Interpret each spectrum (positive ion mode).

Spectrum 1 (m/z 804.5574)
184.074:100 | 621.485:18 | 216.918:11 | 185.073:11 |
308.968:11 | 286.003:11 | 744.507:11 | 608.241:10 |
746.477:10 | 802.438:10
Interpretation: Level 3: PC 38:7 | C46H78NO8P | [M+H]+. Retention time: 8.7 min.
Peaks: 744.507: C44H73O7P+•; 746.477: C42H69NO8P+

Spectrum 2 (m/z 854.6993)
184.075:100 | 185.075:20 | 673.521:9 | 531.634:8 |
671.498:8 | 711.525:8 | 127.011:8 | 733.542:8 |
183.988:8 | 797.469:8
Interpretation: [M+H]+ of PC O-42:3, C50H96NO7P (rule-based lipid annotation). Only the total of carbons and double bonds is known. Retention time: 9.2 min.
Peaks: 671.498: C38H72O7P+; 673.521: C38H74O7P+

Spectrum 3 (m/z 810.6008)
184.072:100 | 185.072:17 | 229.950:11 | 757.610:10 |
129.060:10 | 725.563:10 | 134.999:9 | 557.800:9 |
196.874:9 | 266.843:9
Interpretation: [M+H]+ of PC 38:4, C46H84NO8P (rule-based lipid annotation). Retention time: 7.7 min.

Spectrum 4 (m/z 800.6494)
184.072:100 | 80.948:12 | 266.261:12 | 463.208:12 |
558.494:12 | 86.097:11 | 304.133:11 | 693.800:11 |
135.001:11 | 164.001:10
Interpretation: Lipid: PC O-38:2 (C46H90NO7P, [M+H]+). Retention time: 8.2 min.
Peaks: 86.097: C5H12N+

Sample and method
Acquired on: maXis
Sample metadata: run type: blank; method: C18 reversed-phase, positive ESI, maXis qTOF
Study: Cross Sectional CF Sputum Samples
MassIVE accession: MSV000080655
